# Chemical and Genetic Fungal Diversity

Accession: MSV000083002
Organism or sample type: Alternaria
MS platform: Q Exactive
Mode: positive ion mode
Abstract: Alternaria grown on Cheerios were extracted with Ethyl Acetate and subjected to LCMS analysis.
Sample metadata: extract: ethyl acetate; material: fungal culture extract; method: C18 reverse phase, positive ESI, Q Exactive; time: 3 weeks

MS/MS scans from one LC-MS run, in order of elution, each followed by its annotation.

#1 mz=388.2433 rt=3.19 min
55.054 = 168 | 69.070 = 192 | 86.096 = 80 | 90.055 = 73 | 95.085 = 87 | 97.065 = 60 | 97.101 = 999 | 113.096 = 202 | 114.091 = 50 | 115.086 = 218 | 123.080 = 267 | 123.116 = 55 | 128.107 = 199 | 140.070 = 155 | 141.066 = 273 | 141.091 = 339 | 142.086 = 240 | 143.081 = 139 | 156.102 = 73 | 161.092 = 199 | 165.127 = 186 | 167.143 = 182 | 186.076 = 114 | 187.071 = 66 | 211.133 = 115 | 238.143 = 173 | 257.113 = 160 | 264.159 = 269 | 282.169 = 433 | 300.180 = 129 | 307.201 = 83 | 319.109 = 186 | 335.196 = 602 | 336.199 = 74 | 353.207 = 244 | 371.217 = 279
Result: C18H34N3O6+; most likely C18H30N2O6 as [M+NH4]+. No structure assigned. (p = 0.80).
Peak assignments: 55.054 = C4H7+ | 69.070 = C5H9+ | 86.096 = C5H12N+ | 90.055 = C3H8NO2+ | 95.085 = C7H11+ | 97.065 = C6H9O+ | 97.101 = C7H13+ | 113.096 = C7H13O+ | 114.091 = C6H12NO+ | 115.086 = C5H11N2O+ | 123.080 = C8H11O+ | 123.116 = C9H15+ | 128.107 = C7H14NO+ | 140.070 = C7H10NO2+ | 141.066 = C6H9N2O2+ | 141.091 = C8H13O2+ | 142.086 = C7H12NO2+ | 143.081 = C6H11N2O2+ | 156.102 = C8H14NO2+ | 161.092 = C6H13N2O3+ | 165.127 = C11H17O+ | 167.143 = C11H19O+ | 186.076 = C8H12NO4+ | 187.071 = C7H11N2O4+ | 211.133 = C12H19O3+ | 238.143 = C13H20NO3+ | 257.113 = C11H17N2O5+ | 264.159 = C15H22NO3+ | 282.169 = C15H24NO4+ | 300.180 = C15H26NO5+ loss of C3H8N2O | 307.201 = C17H27N2O3+ loss of CH7NO3 | 335.196 = C18H27N2O4+ loss of 2 H2O + NH3 | 353.207 = C18H29N2O5+ loss of H2O + NH3 | 371.217 = C18H31N2O6+ loss of NH3

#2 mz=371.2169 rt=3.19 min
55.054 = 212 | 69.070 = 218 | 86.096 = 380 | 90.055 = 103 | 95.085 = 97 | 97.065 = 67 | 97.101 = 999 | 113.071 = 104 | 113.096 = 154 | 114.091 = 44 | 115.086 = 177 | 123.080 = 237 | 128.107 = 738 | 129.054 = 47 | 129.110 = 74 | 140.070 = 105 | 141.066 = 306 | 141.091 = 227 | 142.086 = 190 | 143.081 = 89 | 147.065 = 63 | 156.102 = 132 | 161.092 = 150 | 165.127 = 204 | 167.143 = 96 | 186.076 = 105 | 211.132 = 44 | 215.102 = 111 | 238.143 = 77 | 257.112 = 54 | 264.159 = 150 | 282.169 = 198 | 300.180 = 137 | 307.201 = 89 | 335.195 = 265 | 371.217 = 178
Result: Composition C18H31N2O6+; not identified further. Another ion of the same compound would help confirm this. (p = 0.90) Co-elutes with 1, which gives this ion as a fragment: possibly formed in the source.
Peak assignments: 55.054 = C4H7+ | 69.070 = C5H9+ | 86.096 = C5H12N+ | 90.055 = C3H8NO2+ | 95.085 = C7H11+ | 97.065 = C6H9O+ | 97.101 = C7H13+ | 113.071 = C5H9N2O+ | 113.096 = C7H13O+ | 114.091 = C6H12NO+ | 115.086 = C5H11N2O+ | 123.080 = C8H11O+ | 128.107 = C7H14NO+ | 129.054 = C6H9O3+ | 140.070 = C7H10NO2+ | 141.066 = C6H9N2O2+ | 141.091 = C8H13O2+ | 142.086 = C7H12NO2+ | 143.081 = C6H11N2O2+ | 147.065 = C6H11O4+ | 156.102 = C8H14NO2+ | 161.092 = C6H13N2O3+ | 165.127 = C11H17O+ | 167.143 = C11H19O+ | 186.076 = C8H12NO4+ | 211.132 = C12H19O3+ | 215.102 = C9H15N2O4+ | 238.143 = C13H20NO3+ | 257.112 = C11H17N2O5+ | 264.159 = C15H22NO3+ | 282.169 = C15H24NO4+ loss of C3H7NO2 | 300.180 = C15H26NO5+ loss of C3H5NO | 307.201 = C17H27N2O3+ loss of CH2O2 + H2O | 335.195 = C18H27N2O4+ loss of 2 H2O | 371.217 = precursor

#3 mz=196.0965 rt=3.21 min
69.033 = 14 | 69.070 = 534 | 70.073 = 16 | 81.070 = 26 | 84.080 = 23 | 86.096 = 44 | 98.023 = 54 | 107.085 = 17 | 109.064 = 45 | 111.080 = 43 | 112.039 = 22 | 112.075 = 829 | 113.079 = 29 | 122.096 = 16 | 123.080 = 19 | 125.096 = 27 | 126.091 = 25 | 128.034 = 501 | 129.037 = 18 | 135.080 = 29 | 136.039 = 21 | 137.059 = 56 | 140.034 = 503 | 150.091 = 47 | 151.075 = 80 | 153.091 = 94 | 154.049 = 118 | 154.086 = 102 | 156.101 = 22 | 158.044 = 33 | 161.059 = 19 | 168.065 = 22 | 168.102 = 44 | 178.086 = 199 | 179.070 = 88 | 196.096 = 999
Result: Composition C10H14NO3+; not identified further. (p = 0.99).
Peak assignments: 69.070 = C5H9+ | 98.023 = C4H4NO2+ loss of C6H10O | 109.064 = C7H9O+ loss of C3H5NO2 | 111.080 = C7H11O+ loss of C3H3NO2 | 112.075 = C6H10NO+ loss of C4H4O2 | 128.034 = C5H6NO3+ loss of C5H8 | 137.059 = C8H9O2+ loss of C2H5NO | 140.034 = C6H6NO3+ loss of C4H8 | 150.091 = C9H12NO+ loss of CH2O2 | 151.075 = C9H11O2+ loss of CH3NO | 153.091 = C9H13O2+ loss of HNCO | 154.049 = C7H8NO3+ loss of C3H6 | 154.086 = C8H12NO2+ loss of C2H2O | 168.102 = C9H14NO2+ loss of CO | 178.086 = C10H12NO2+ loss of H2O | 179.070 = C10H11O3+ loss of NH3 | 196.096 = precursor
